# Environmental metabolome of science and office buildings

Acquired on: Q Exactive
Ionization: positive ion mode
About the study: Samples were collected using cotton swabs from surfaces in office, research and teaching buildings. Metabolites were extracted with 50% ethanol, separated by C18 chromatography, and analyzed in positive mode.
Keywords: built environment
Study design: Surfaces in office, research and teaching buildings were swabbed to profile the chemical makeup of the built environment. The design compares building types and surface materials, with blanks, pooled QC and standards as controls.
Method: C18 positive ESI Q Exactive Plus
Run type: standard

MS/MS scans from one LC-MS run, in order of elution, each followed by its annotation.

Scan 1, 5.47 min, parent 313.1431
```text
> 91.055 (999) <C7H7+>
> 149.023 (410) <C8H5O3+ (loss of C11H16O)>
> 248.900 (140)
> 81.070 (56) <C6H9+>
> 84.960 (53)
> 266.911 (51)
> 271.917 (50)
> 57.071 (49) <C4H9+>
> 220.906 (49)
> 192.911 (43)
> 289.928 (38)
> 174.900 (22)
> 230.889 (22)
> 109.101 (20)
> 123.117 (19)
> 69.070 (19)
> 95.086 (19)
> 230.139 (18)
```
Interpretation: [M+H]+ of C19H20O4: Benzyl butyl phthalate, CCCCOC(=O)c1ccccc1C(=O)OCc1ccccc1, or an isomer much like it. Likely class: Benzene and substituted derivatives. Confidence 0.94.
Ranked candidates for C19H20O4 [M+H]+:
- Benzyl butyl phthalate, CCCCOC(=O)c1ccccc1C(=O)OCc1ccccc1 (0.45)
- other (0.55)

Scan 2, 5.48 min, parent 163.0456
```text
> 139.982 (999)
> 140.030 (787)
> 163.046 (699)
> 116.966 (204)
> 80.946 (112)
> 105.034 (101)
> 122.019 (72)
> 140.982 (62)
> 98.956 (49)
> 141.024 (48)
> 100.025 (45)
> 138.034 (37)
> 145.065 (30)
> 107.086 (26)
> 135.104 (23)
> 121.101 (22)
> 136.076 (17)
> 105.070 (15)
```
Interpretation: No confident match or formula.

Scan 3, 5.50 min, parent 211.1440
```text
> 211.145 (999) <C11H19N2O2+ precursor>
> 86.097 (508) <C5H12N+ (loss of C6H7NO2)>
> 95.086 (422) <C7H11+ (loss of C4H8N2O2)>
> 81.070 (304) <C6H9+ (loss of C5H10N2O2)>
> 70.066 (302) <C4H8N+ (loss of C7H11NO2)>
> 109.101 (301) <C8H13+ (loss of C3H6N2O2)>
> 149.060 (264)
> 142.061 (263)
> 80.948 (250)
> 57.071 (226) <C4H9+ (loss of C7H10N2O2)>
> 69.071 (204) <C5H9+ (loss of C6H10N2O2)>
> 83.086 (197) <C6H11+ (loss of C5H8N2O2)>
> 105.034 (178) <C7H5O+ (loss of C4H14N2O)>
> 98.060 (159) <C5H8NO+ (loss of C6H11NO)>
> 183.150 (150) <C10H19N2O+ (loss of CO)>
> 67.055 (148) <C5H7+ (loss of C6H12N2O2)>
> 175.148 (137)
> 119.086 (129) <C9H11+ (loss of C2H8N2O2)>
```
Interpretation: Ion formula C11H19N2O2+; adduct and structure open. Likely class: Carboxylic acids and derivatives. Confidence 1.00.

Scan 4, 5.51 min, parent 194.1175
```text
> 194.117 (999) <C11H16NO2+ precursor>
> 135.044 (383) <C8H7O2+ (loss of C3H9N)>
> 58.066 (139) <C3H8N+ (loss of C8H8O2)>
> 138.066 (67)
> 89.060 (50)
> 170.973 (32)
> 177.054 (28)
> 141.970 (24)
> 136.047 (18)
> 148.112 (17) <C10H14N+ (loss of CH2O2)>
> 125.964 (14)
> 57.071 (13)
> 109.959 (13)
> 176.070 (12)
> 135.117 (12)
> 149.060 (12)
> 93.070 (12)
> 95.086 (11)
```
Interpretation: Ion formula C11H16NO2+; adduct and structure open. Confidence 0.97.

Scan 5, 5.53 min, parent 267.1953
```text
> 267.195 (999) <C16H27O3+ precursor>
> 249.185 (444) <C16H25O2+ (loss of H2O)>
> 95.086 (308) <C7H11+ (loss of C9H16O3)>
> 81.070 (291) <C6H9+ (loss of C10H18O3)>
> 151.112 (245) <C10H15O+ (loss of C6H12O2)>
> 109.101 (236) <C8H13+ (loss of C8H14O3)>
> 71.086 (210) <C5H11+ (loss of C11H16O3)>
> 93.070 (193) <C7H9+ (loss of C9H18O3)>
> 57.071 (189) <C4H9+>
> 239.201 (185)
> 220.906 (179)
> 83.086 (169) <C6H11+ (loss of C10H16O3)>
> 107.086 (164) <C8H11+ (loss of C8H16O3)>
> 69.070 (163) <C5H9+ (loss of C11H18O3)>
> 67.055 (152) <C5H7+>
> 119.086 (137) <C9H11+ (loss of C7H16O3)>
> 137.096 (137) <C9H13O+ (loss of C7H14O2)>
> 99.081 (127) <C6H11O+ (loss of C10H16O2)>
```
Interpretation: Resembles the [M+H]+ spectrum of FA 18:3;O (m/z 295.2268); the precursor differs by -C2H4. That gives C16H26O3 ([M+H]+). Most simply C2H4 fewer (chain two carbons shorter), position undetermined. The scaffold is a hypothesis.
